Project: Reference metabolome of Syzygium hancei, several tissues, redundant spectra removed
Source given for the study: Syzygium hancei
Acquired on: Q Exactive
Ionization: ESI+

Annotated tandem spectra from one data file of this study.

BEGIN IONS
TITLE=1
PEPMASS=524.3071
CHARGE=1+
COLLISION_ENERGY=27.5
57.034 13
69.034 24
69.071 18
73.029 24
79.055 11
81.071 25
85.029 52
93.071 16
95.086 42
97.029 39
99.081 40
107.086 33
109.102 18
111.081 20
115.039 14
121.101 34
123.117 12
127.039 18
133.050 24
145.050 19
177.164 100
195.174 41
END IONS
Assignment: C24H46NO11+; most likely C24H42O11 as [M+NH4]+. No structure assigned. Class: Prenol lipids. Confidence 0.97.
Peak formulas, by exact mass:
- 57.034 C3H5O+
- 69.034 C4H5O+
- 69.071 C5H9+
- 73.029 C3H5O2+
- 79.055 C6H7+
- 81.071 C6H9+
- 85.029 C4H5O2+
- 93.071 C7H9+
- 95.086 C7H11+
- 97.029 C5H5O2+
- 99.081 C6H11O+
- 107.086 C8H11+
- 109.102 C8H13+
- 111.081 C7H11O+
- 115.039 C5H7O3+
- 121.101 C9H13+
- 123.117 C9H15+
- 127.039 C6H7O3+
- 133.050 C5H9O4+
- 145.050 C6H9O4+
- 177.164 C13H21+
- 195.174 C13H23O+

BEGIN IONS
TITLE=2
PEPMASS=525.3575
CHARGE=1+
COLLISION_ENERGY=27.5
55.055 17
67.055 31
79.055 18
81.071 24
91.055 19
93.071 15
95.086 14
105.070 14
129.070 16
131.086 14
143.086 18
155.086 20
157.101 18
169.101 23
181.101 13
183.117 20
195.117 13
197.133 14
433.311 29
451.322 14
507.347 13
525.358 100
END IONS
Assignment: Ion formula C33H49O5+; adduct and structure open. Confidence 0.99.
Peak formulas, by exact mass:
- 55.055 C4H7+
- 67.055 C5H7+
- 79.055 C6H7+
- 81.071 C6H9+
- 91.055 C7H7+
- 93.071 C7H9+
- 95.086 C7H11+
- 105.070 C8H9+
- 129.070 C10H9+
- 131.086 C10H11+
- 143.086 C11H11+
- 155.086 C12H11+
- 157.101 C12H13+
- 169.101 C13H13+
- 181.101 C14H13+
- 183.117 C14H15+
- 195.117 C15H15+
- 197.133 C15H17+
- 433.311 C30H41O2+
- 451.322 C30H43O3+
- 507.347 C33H47O4+
- 525.358 C33H49O5+ (precursor)

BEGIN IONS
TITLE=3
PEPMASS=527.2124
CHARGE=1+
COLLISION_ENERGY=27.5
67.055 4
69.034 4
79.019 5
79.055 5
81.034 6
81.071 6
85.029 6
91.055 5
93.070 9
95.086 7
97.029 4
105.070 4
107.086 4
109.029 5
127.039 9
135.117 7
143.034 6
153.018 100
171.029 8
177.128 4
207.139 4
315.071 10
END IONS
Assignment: Level 3: related to the [M+H]+ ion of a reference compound, CC1=CC(=O)CC(C)(C)C1CCC(C)OC1OC(COC(=O)c2cc(O)c(O)c(O)c2)C(O)C(O)C1O, with +O -CH2 (+1.9793 Da). (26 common, 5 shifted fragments) Ion C25H35O12+, neutral C25H34O12. The scaffold is a hypothesis.
Peak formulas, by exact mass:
- 67.055 C5H7+
- 69.034 C4H5O+
- 79.019 C5H3O+
- 79.055 C6H7+
- 81.034 C5H5O+
- 81.071 C6H9+
- 85.029 C4H5O2+
- 91.055 C7H7+
- 93.070 C7H9+
- 95.086 C7H11+
- 97.029 C5H5O2+
- 105.070 C8H9+
- 107.086 C8H11+
- 109.029 C6H5O2+
- 127.039 C6H7O3+
- 135.117 C10H15+
- 143.034 C6H7O4+
- 153.018 C7H5O4+
- 171.029 C7H7O5+
- 177.128 C12H17O+

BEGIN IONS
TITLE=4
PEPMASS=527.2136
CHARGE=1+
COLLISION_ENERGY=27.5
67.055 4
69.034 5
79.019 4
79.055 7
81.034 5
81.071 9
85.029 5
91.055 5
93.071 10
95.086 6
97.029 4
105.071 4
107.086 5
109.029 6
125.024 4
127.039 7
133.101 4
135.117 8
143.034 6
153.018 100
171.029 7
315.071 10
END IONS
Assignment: Level 4: C25H34O12 | [M+H]+.
Peak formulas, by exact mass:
- 67.055 C5H7+
- 69.034 C4H5O+
- 79.019 C5H3O+
- 79.055 C6H7+
- 81.034 C5H5O+
- 81.071 C6H9+
- 85.029 C4H5O2+
- 91.055 C7H7+
- 93.071 C7H9+
- 95.086 C7H11+
- 107.086 C8H11+
- 109.029 C6H5O2+
- 127.039 C6H7O3+
- 135.117 C10H15+
- 143.034 C6H7O4+
- 153.018 C7H5O4+
- 171.029 C7H7O5+
- 315.071 C13H15O9+

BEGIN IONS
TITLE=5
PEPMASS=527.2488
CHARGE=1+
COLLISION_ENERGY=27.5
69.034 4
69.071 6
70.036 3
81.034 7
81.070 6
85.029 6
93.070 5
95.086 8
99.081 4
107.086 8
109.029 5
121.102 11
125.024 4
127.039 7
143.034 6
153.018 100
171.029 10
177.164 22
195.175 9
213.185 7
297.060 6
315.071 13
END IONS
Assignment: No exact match. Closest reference: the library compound, CC1=C(CCC(C)OC2OC(COC(=O)c3cc(O)c(O)c(O)c3)C(O)C(O)C2O)C(C)(C)CC(=O)C1 ([M+H]+ 525.2330), shifted by +2.0157 (+H2). (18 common, 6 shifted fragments) So [M+H]+ of C26H38O11. The link is tentative.
Peak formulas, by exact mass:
- 81.034 C5H5O+
- 81.070 C6H9+
- 85.029 C4H5O2+
- 93.070 C7H9+
- 95.086 C7H11+
- 99.081 C6H11O+
- 107.086 C8H11+
- 109.029 C6H5O2+
- 121.102 C9H13+
- 125.024 C6H5O3+
- 127.039 C6H7O3+
- 143.034 C6H7O4+
- 153.018 C7H5O4+
- 171.029 C7H7O5+
- 177.164 C13H21+
- 195.175 C13H23O+
- 213.185 C13H25O2+
- 297.060 C13H13O8+
- 315.071 C13H15O9+

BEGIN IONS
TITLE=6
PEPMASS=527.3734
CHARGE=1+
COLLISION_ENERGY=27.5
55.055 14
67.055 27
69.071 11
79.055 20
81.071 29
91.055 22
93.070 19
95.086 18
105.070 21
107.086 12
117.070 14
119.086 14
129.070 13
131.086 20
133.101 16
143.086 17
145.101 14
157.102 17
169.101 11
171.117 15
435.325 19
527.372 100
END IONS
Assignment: Ion formula C33H51O5+; adduct and structure open. Confidence 0.97.
Peak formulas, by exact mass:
- 55.055 C4H7+
- 67.055 C5H7+
- 69.071 C5H9+
- 79.055 C6H7+
- 81.071 C6H9+
- 91.055 C7H7+
- 93.070 C7H9+
- 95.086 C7H11+
- 105.070 C8H9+
- 107.086 C8H11+
- 117.070 C9H9+
- 119.086 C9H11+
- 129.070 C10H9+
- 131.086 C10H11+
- 133.101 C10H13+
- 143.086 C11H11+
- 145.101 C11H13+
- 157.102 C12H13+
- 169.101 C13H13+
- 171.117 C13H15+
- 527.372 C33H51O5+ (precursor)

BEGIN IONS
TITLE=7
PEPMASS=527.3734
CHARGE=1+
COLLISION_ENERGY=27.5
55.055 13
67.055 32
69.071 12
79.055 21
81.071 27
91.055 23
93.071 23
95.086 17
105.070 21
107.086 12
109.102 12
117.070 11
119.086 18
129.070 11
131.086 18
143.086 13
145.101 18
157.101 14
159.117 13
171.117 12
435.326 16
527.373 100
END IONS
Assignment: Ion formula C33H51O5+; adduct and structure open. Confidence 0.97.
Peak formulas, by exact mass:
- 55.055 C4H7+
- 67.055 C5H7+
- 69.071 C5H9+
- 79.055 C6H7+
- 81.071 C6H9+
- 91.055 C7H7+
- 93.071 C7H9+
- 95.086 C7H11+
- 105.070 C8H9+
- 107.086 C8H11+
- 109.102 C8H13+
- 117.070 C9H9+
- 119.086 C9H11+
- 129.070 C10H9+
- 131.086 C10H11+
- 143.086 C11H11+
- 145.101 C11H13+
- 157.101 C12H13+
- 159.117 C12H15+
- 171.117 C13H15+
- 435.326 C30H43O2+
- 527.373 C33H51O5+ (precursor)

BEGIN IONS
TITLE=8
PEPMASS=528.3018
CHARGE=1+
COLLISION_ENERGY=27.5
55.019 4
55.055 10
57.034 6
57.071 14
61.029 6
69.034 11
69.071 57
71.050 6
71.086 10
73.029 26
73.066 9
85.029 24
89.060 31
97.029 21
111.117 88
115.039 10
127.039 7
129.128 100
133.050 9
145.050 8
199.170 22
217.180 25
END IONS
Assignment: C23H46NO12+; most likely C23H42O12 as [M+NH4]+. No structure assigned. Confidence 0.95.
Peak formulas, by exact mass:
- 55.019 C3H3O+
- 55.055 C4H7+
- 57.034 C3H5O+
- 57.071 C4H9+
- 61.029 C2H5O2+
- 69.034 C4H5O+
- 69.071 C5H9+
- 71.050 C4H7O+
- 71.086 C5H11+
- 73.029 C3H5O2+
- 73.066 C4H9O+
- 85.029 C4H5O2+
- 89.060 C4H9O2+
- 97.029 C5H5O2+
- 111.117 C8H15+
- 115.039 C5H7O3+
- 127.039 C6H7O3+
- 129.128 C8H17O+
- 133.050 C5H9O4+
- 145.050 C6H9O4+
- 199.170 C12H23O2+
- 217.180 C12H25O3+
